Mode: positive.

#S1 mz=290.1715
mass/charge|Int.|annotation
84.045|3|
86.097|9|C5H12N+
101.071|13|C4H9N2O+
102.055|4|
116.071|2|
127.050|2|
128.107|5|C7H14NO+
129.102|5|C6H13N2O+
173.129|100|C8H17N2O2+
177.087|3|
187.144|2|
189.124|2|
201.124|25|C9H17N2O3+ loss of C3H7NO2
215.140|2|
Best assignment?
Ion C12H24N3O5+, likely [M+H]+ of C12H23N3O5; structure open. Estimated probability 0.83. Elutes at 38 s.

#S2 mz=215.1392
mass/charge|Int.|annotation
86.097|2|
100.076|5|C5H10NO+
116.071|41|C5H10NO2+ loss of C5H9NO
198.113|100|C10H16NO3+ loss of NH3
215.139|17|C10H19N2O3+ (precursor)
Which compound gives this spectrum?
Ion C10H19N2O3+, likely [M+H]+ of C10H18N2O3; structure open. Class: Carboxylic acids and derivatives. Estimated probability 1.00. Elutes at 38 s.

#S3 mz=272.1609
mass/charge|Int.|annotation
86.097|5|C5H12N+
100.076|12|C5H10NO+
112.076|6|C6H10NO+
112.112|6|C7H14N+
116.071|65|C5H10NO2+
127.087|5|C6H11N2O+
129.102|10|C6H13N2O+
140.071|6|C7H10NO2+
157.097|8|C7H13N2O2+
158.081|6|C7H12NO3+
173.092|100|C7H13N2O3+ loss of C5H9NO
175.119|5|
255.134|37|C12H19N2O4+ loss of NH3
272.161|39|C12H22N3O4+ (precursor)
Best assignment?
Ion C12H22N3O4+, likely [M+H]+ of C12H21N3O4; structure open. Class: Carboxylic acids and derivatives. Estimated probability 0.99. Elutes at 42 s.

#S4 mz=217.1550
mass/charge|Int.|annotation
86.096|2|
99.862|1|
100.076|10|C5H10NO+
103.999|1|
104.071|1|
111.983|1|
118.086|74|C5H12NO2+ loss of C5H9NO
158.080|1|
171.149|45|C9H19N2O+ loss of CH2O2
199.109|1|
199.145|4|C10H19N2O2+ loss of H2O
217.155|100|C10H21N2O3+ (precursor)
Identity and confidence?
Ion C10H21N2O3+, likely [M+H]+ of C10H20N2O3; structure open. Class: Carboxylic acids and derivatives. Estimated probability 0.98. Elutes at 47 s.

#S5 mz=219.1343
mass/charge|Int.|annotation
86.097|88|C5H12N+
87.056|9|C3H7N2O+
98.022|1|
105.066|4|
114.924|1|
123.970|1|
128.107|11|
132.102|98|C6H14NO2+ loss of C3H5NO2
158.996|2|
173.129|100|C8H17N2O2+ loss of CH2O2
187.188|1|
201.124|11|C9H17N2O3+ loss of H2O
219.134|27|C9H19N2O4+ (precursor)
What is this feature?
Putatively Serylleucine (C9H18N2O4, [M+H]+): CC(C)CC(NC(=O)C(N)CO)C(=O)O No standard was run, so an isomer is possible. Class: Carboxylic acids and derivatives. Elutes at 50 s.

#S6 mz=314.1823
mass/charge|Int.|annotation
82.065|4|C5H8N+
100.076|12|C5H10NO+
112.076|4|C6H10NO+
116.071|40|C5H10NO2+
139.087|12|C7H11N2O+
142.098|14|C6H12N3O+
158.081|7|C7H12NO3+
173.093|7|C7H13N2O3+
182.093|6|C8H12N3O2+
199.119|4|C8H15N4O2+
217.130|6|C8H17N4O3+ loss of C5H7NO
254.150|3|C12H20N3O3+ loss of CH4N2O
255.134|26|C12H19N2O4+ loss of CH5N3
314.183|100|C13H24N5O4+ (precursor)
Which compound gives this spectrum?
Ion C13H24N5O4+, likely [M+H]+ of C13H23N5O4; structure open. Class: Carboxylic acids and derivatives. Estimated probability 0.99. Elutes at 54 s.
Structure candidates for C13H23N5O4 [M+H]+, most likely first: NC(N)=NCCCCC(=O)NCC(=O)N1CCCC1C(=O)O (in silico) 20%; not listed 80%

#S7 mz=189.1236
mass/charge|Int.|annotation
75.056|20|C2H7N2O+
86.097|100|C5H12N+
132.102|57|C6H14NO2+ loss of C2H3NO
143.118|96|C7H15N2O+ loss of CH2O2
171.113|1|
189.124|5|C8H17N2O3+ (precursor)
What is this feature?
Ion C8H17N2O3+, likely [M+H]+ of C8H16N2O3; structure open. Class: Carboxylic acids and derivatives. Estimated probability 0.97. Elutes at 57 s.
Structure candidates for C8H16N2O3 [M+H]+, most likely first: Gly-Ile, CCC(C)C(NC(=O)CN)C(=O)O 16%; Gly-Leu, CC(C)CC(NC(=O)CN)C(=O)O 12%; not listed 72%

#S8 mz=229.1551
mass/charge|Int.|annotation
86.097|26|C5H12N+
116.071|36|C5H10NO2+
144.076|2|
183.149|6|C10H19N2O+ loss of CH2O2
201.864|2|
229.155|100|C11H21N2O3+ (precursor)
Which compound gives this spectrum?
Ion C11H21N2O3+, likely [M+H]+ of C11H20N2O3; structure open. Class: Carboxylic acids and derivatives. Estimated probability 1.00. Elutes at 87 s.
Structure candidates for C11H20N2O3 [M+H]+, most likely first: H-Ile-Pro-OH, CCC(C)C(N)C(=O)N1CCCC1C(=O)O 18%; Leucylproline, CC(C)CC(N)C(=O)N1CCCC1C(=O)O 14%; not listed 68%

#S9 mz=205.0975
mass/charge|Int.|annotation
118.065|8|C8H8N+ loss of C3H5NO2
132.081|4|C9H10N+ loss of C2H3NO2
143.073|1|
144.081|11|C10H10N+ loss of CH3NO2
146.060|73|C9H8NO+ loss of C2H5NO
159.092|8|C10H11N2+ loss of CH2O2
170.060|4|C11H8NO+ loss of H2O + NH3
188.071|100|C11H10NO2+ loss of NH3
205.098|1|C11H13N2O2+ (precursor)
What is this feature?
C11H12N2O2, seen as [M+H]+. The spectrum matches Tryptophan, NC(Cc1c[nH]c2ccccc12)C(=O)O (MSI level 2). The isomer O=C(O)CNCc1c[nH]c2ccccc12 fits about as well. (Indoles and derivatives). Elutes at 110 s.

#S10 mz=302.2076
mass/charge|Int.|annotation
86.097|60|C5H12N+
98.060|3|
116.070|1|
126.055|2|
132.102|14|C6H14NO2+
143.118|100|C7H15N2O+
146.118|2|
171.113|24|C8H15N2O2+
189.124|2|
203.139|2|
211.145|3|
256.192|2|
257.150|2|
285.123|3|
Which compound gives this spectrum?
Ion C14H28N3O4+, likely [M+H]+ of C14H27N3O4; structure open. Estimated probability 0.97. Elutes at 133 s.
Structure candidates for C14H27N3O4 [M+H]+, most likely first: Gly-Ile-Ile, CCC(C)C(NC(=O)C(NC(=O)CN)C(C)CC)C(=O)O 17%; Gly-Leu-Ile, CCC(C)C(NC(=O)C(CC(C)C)NC(=O)CN)C(=O)O 5%; Gly-Ile-Leu, CCC(C)C(NC(=O)CN)C(=O)NC(CC(C)C)C(=O)O 4%; not listed 74%

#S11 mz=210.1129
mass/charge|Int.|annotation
93.070|2|
95.086|13|C7H11+
96.081|3|
123.081|5|C8H11O+ loss of C3H5NO2
124.076|100|C7H10NO+ loss of C4H6O2
136.113|2|
137.096|3|
146.029|2|
164.107|50|C10H14NO+ loss of CH2O2
165.091|7|C10H13O2+ loss of CH3NO
167.094|3|
168.102|4|
192.102|49|C11H14NO2+ loss of H2O
210.113|41|C11H16NO3+ (precursor)
What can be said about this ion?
Ion C11H16NO3+, likely [M+H]+ of C11H15NO3; structure open. Estimated probability 0.78. Elutes at 144 s.

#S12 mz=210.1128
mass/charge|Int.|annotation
95.086|3|
96.081|4|
122.097|2|
123.081|6|C8H11O+ loss of C3H5NO2
124.076|100|C7H10NO+ loss of C4H6O2
140.107|3|
146.030|5|
150.092|2|
164.107|20|C10H14NO+ loss of CH2O2
165.091|11|C10H13O2+ loss of CH3NO
167.094|3|
168.102|5|C9H14NO2+ loss of C2H2O
192.102|17|C11H14NO2+ loss of H2O
210.113|50|C11H16NO3+ (precursor)
Identity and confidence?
Ion C11H16NO3+, likely [M+H]+ of C11H15NO3; structure open. Estimated probability 0.79. Elutes at 154 s.

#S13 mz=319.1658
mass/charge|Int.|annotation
106.065|3|
124.076|4|C7H10NO+
148.076|100|C9H10NO+
149.084|3|
166.086|100|C9H12NO2+
176.071|4|C10H10NO2+
194.081|52|C10H12NO3+
231.150|5|C14H19N2O+ loss of C3H4O3
259.144|4|C15H19N2O2+ loss of C2H4O2
273.160|31|C16H21N2O2+ loss of CH2O2
283.145|2|
291.171|4|
301.155|18|C17H21N2O3+ loss of H2O
319.165|5|C17H23N2O4+ (precursor)
Best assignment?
Ion formula C17H23N2O4+; adduct and structure open. Estimated probability 1.00. Elutes at 162 s.

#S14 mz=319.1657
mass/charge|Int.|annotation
106.065|3|
124.076|6|C7H10NO+
132.081|3|
148.076|100|C9H10NO+
149.084|3|
166.087|96|C9H12NO2+
176.071|5|C10H10NO2+
194.081|65|C10H12NO3+
231.150|4|C14H19N2O+ loss of C3H4O3
259.145|3|
273.160|30|C16H21N2O2+ loss of CH2O2
291.170|3|
301.155|17|C17H21N2O3+ loss of H2O
319.165|4|C17H23N2O4+ (precursor)
What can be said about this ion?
Ion formula C17H23N2O4+; adduct and structure open. Estimated probability 1.00. Elutes at 167 s.

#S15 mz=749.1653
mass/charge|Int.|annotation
171.012|23|C7H7O3S+
236.108|4|C16H14NO+
272.039|8|
284.145|9|
306.079|22|C15H16NO4S+
312.163|7|C16H26NO3S+
327.187|3|
458.072|14|
497.193|3|
498.194|3|
539.830|3|
563.128|7|
579.160|6|
749.166|100|C37H37N2O9S3+ (precursor)
Identity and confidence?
Tentative: Acid Blue 9 (C37H36N2O9S3, [M+H]+), O=S(=O)([O-])c1cccc(CN(CC)c2ccc(C(=C3C=CC(=[N+](CC)Cc4cccc(S(=O)(=O)O)c4)C=C3)c3ccccc3S(=O)(=O)O)cc2)c1, or a close isomer. Class: Benzenoids / Benzene and substituted derivatives. Elutes at 168 s.

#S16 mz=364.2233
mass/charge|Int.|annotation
124.075|4|
132.081|2|
148.076|79|C9H10NO+
149.084|2|
166.086|100|C9H12NO2+
176.070|2|
178.086|2|
194.081|46|C10H12NO3+
231.150|4|
259.144|2|
273.160|48|C16H21N2O2+ loss of C3H9NO2
291.171|7|C16H23N2O3+ loss of C3H7NO
301.155|58|C17H21N2O3+ loss of C2H9NO
319.166|51|C17H23N2O4+ loss of C2H7N
Which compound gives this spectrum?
Ion C19H30N3O4+; neutral C19H29N3O4, RDBE 7; structure open. Elutes at 169 s.

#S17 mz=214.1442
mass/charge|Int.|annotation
81.070|15|C6H9+
99.080|4|C6H11O+
116.071|100|C5H10NO2+ loss of C6H10O
168.139|5|C10H18NO+ loss of CH2O2
214.144|12|C11H20NO3+ (precursor)
Identity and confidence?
Ion C11H20NO3+, likely [M+H]+ of C11H19NO3; structure open. Class: Carboxylic acids and derivatives. Estimated probability 1.00. Elutes at 169 s.
Structure candidates for C11H19NO3 [M+H]+, most likely first: 1-(4-methylpentanoyl)pyrrolidine-2-carboxylic acid, CC(C)CCC(=O)N1CCCC1C(=O)O (in silico) 10%; 1-hexanoylpyrrolidine-2-carboxylic acid, CCCCCC(=O)N1CCCC1C(=O)O 4%; not listed 86%

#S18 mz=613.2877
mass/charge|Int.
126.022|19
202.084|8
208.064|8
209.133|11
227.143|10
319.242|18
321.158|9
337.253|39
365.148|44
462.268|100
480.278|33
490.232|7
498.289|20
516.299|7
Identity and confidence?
Unknown. Elutes at 171 s.

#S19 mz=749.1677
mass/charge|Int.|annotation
171.011|23|C7H7O3S+
272.038|10|C14H10NO3S+
284.144|11|
288.070|4|C15H14NO3S+
306.080|23|C15H16NO4S+
308.109|4|
458.074|14|C22H20NO6S2+
563.123|4|C27H31O7S3+
579.160|14|
749.167|100|C37H37N2O9S3+ (precursor)
Which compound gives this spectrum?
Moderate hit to Acid Blue 9, CCN(Cc1cccc(S(=O)(=O)O)c1)c1ccc(C(=C2C=CC(=[N+](CC)Cc3cccc(S(=O)(=O)O)c3)C=C2)c2ccccc2S(=O)(=O)O)cc1; C37H37N2O9S3 as [M]+. The formula is firmer than the structure. Compound class: Benzene and substituted derivatives. Elutes at 171 s.

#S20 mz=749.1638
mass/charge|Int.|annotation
136.076|6|C8H10NO+
171.011|20|C7H7O3S+
236.107|5|C16H14NO+
272.038|5|C14H10NO3S+
284.143|9|C21H18N+
306.080|26|C15H16NO4S+
312.163|7|C16H26NO3S+
458.074|11|C22H20NO6S2+
498.187|4|
563.127|4|
563.727|4|
579.160|15|
739.824|3|
749.167|100|C37H37N2O9S3+ (precursor)
What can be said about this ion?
Tentative: Acid Blue 9 (C37H36N2O9S3, [M+H]+), CCN(Cc1cccc(S(=O)(=O)[O-])c1)c1ccc(C(=C2C=CC(=[N+](CC)Cc3cccc(S(=O)(=O)O)c3)C=C2)c2ccccc2S(=O)(=O)O)cc1, or a close isomer. (Benzenoids / Benzene and substituted derivatives). Elutes at 172 s.

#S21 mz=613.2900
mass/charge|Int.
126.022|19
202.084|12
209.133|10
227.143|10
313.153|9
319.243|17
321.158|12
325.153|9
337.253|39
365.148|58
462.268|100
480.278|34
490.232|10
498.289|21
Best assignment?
Unknown. Elutes at 172 s.

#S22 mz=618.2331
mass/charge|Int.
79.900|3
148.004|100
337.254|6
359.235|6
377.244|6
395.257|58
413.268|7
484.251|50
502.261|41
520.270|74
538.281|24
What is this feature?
Not annotated. Elutes at 173 s.

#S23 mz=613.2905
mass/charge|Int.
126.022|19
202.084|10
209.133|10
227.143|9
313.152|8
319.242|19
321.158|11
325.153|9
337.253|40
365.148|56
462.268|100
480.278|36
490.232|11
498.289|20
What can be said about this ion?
No annotation. Elutes at 175 s.

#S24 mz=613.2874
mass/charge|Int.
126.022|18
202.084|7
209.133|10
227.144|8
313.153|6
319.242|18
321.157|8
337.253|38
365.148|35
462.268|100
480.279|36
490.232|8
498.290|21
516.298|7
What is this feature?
Not annotated. Elutes at 175 s.

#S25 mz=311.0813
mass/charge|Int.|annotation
92.050|9|C6H6N+
108.045|22|C6H6NO+
110.060|2|C6H8NO+
127.051|1|C5H7N2O2+
154.062|2|C6H8N3O2+
155.069|3|
156.012|49|C6H6NO2S+
156.077|55|C6H10N3O2+
173.059|2|
218.023|10|C6H8N3O4S+ loss of C6H7N
230.080|3|
236.033|2|
245.104|17|C12H13N4O2+ loss of H2O2S
311.081|100|C12H15N4O4S+ (precursor)
Best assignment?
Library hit: Sulfadimethoxine; C12H14N4O4S; [M+H]+; S(=O)(=O)(Nc1cc(OC)nc(OC)n1)c1ccc(N)cc1. Belongs to Benzene and substituted derivatives. Elutes at 187 s.

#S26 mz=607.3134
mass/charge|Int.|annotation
124.076|7|C7H10NO+
148.076|20|C9H10NO+
166.086|100|C9H12NO2+
180.102|57|C10H14NO2+
245.130|3|
273.160|8|C16H21N2O2+
287.139|12|C16H19N2O3+
291.171|28|C16H23N2O3+
301.156|5|C17H21N2O3+
303.136|3|
303.170|28|C17H23N2O3+
305.150|16|C16H21N2O4+
359.161|3|
482.228|3|
Annotation?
Ion C33H43N4O7+, likely [M+H]+ of C33H42N4O7; structure open. Class: Tetrapyrroles and derivatives. Estimated probability 0.94. Elutes at 221 s.

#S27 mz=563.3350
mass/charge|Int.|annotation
81.070|5|C6H9+
85.029|32|C4H5O2+
93.070|4|C7H9+
95.086|6|C7H11+
121.101|12|C9H13+
126.022|30|C2H8NO3S+
135.117|10|C10H15+
144.102|15|C7H14NO2+
277.216|11|C18H29O2+
384.220|5|C20H34NO4S+
402.230|5|C20H36NO5S+
437.338|9|C25H45N2O4+
438.322|34|C25H44NO5+
563.337|100|C27H51N2O8S+ (precursor)
What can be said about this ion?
Ion C27H51N2O8S+, likely [M+H]+ of C27H50N2O8S; structure open. Estimated probability 0.93. Elutes at 229 s.
Structure candidates for C27H50N2O8S [M+H]+, most likely first: C[N+](C)(C)CC(CC(=O)[O-])OC(=O)CCCCCCCC=CCCCCCCCC(=O)NCCS(=O)(=O)O (in silico) 19%; not listed 81%

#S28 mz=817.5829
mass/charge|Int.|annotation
109.101|5|C8H13+
121.101|5|C9H13+
135.117|6|C10H15+
147.117|10|C11H15+
159.117|16|C12H15+
161.132|11|C12H17+
173.133|6|C13H17+
175.148|5|C13H19+
185.132|5|C14H17+
213.164|8|C16H21+
319.242|8|C24H31+
337.253|21|C24H33O+
355.264|100|C24H35O2+
373.274|40|C24H37O3+
Best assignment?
Ion formula C48H81O10+; adduct and structure open. Class: Steroids and steroid derivatives. Estimated probability 1.00. Elutes at 235 s.
Structure candidates for C24H40O5 [2M+H]+, most likely first: Muricholic acid, CC(CCC(=O)O)C1CCC2C3C(O)C(O)C4CC(O)CCC4(C)C3CCC12C 30%; not listed 70%

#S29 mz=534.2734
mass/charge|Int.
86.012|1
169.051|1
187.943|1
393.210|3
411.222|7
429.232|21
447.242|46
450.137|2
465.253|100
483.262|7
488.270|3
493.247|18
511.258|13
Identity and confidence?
Unassigned. Elutes at 244 s.

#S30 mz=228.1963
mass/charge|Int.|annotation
81.070|41|C6H9+
83.086|35|C6H11+
93.070|12|C7H9+
95.086|100|C7H11+
97.101|29|C7H13+
109.101|65|C8H13+
119.086|18|C9H11+
133.101|21|C10H13+ loss of C3H13NO2
147.117|15|C11H15+ loss of C2H11NO2
151.148|14|C11H19+ loss of C2H7NO2
175.148|81|C13H19+ loss of 2 H2O + NH3
185.103|22|
193.159|31|C13H21O+ loss of H2O + NH3
228.196|18|C13H26NO2+ (precursor)
Annotation?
Ion formula C13H26NO2+; adduct and structure open. Class: Fatty Acyls. Estimated probability 1.00. Elutes at 248 s.

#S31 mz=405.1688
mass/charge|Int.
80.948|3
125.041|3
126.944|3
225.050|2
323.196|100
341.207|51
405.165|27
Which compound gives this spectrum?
No confident match or formula. Elutes at 260 s.

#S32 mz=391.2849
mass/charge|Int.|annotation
81.070|2|C6H9+
109.101|2|C8H13+
145.101|8|C11H13+
147.117|2|C11H15+
149.024|100|C8H5O3+
149.133|3|C11H17+
167.034|9|C8H7O4+
213.164|2|C16H21+
215.180|2|C16H23+
309.258|24|C23H33+ loss of CH6O4
319.243|2|C24H31+ loss of H8O4
337.253|5|C24H33O+ loss of 3 H2O
355.263|13|C24H35O2+ loss of 2 H2O
373.276|6|
Identity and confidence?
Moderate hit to 12-Ketolithocholic acid, CC(CCC(=O)O)C1CCC2C3CCC4CC(O)CCC4(C)C3CC(=O)C12C; C24H38O4 as [M+H]+. The formula is firmer than the structure. (Steroids and steroid derivatives). Elutes at 299 s.

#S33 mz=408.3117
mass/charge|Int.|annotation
145.101|28|
149.133|12|
159.117|5|
199.148|7|
201.164|6|
215.179|8|
245.154|5|
309.258|100|C23H33+ loss of CH9NO4
319.243|8|
327.269|6|
337.252|25|C24H33O+ loss of H9NO3
355.264|81|C24H35O2+ loss of 2 H2O + NH3
373.274|78|C24H37O3+ loss of H2O + NH3
391.285|25|C24H39O4+ loss of NH3
Best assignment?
[M+NH4]+ of C24H38O4. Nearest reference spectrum 12-Ketolithocholic acid, CC(CCC(=O)O)C1CCC2C3CCC4CC(O)CCC4(C)C3CC(=O)C12C; the fit is partial, so an isomer is as likely. Belongs to Steroids and steroid derivatives. Elutes at 307 s.

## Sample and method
Organism: Mus musculus
Mass spectrometer: Q Exactive
Study design: Fecal metabolomics of mice on normal chow or high-fat diet, given a bile salt hydrolase (BSH) treatment, an inactive BSH control, or a vehicle. The design tests how BSH activity and diet change the fecal metabolome.
Preparation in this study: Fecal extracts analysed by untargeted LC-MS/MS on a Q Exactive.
Sample metadata: treatment: BSH active (BSH+); material: feces; medium: high-fat diet
Title: BSH diet mouse fecal QE
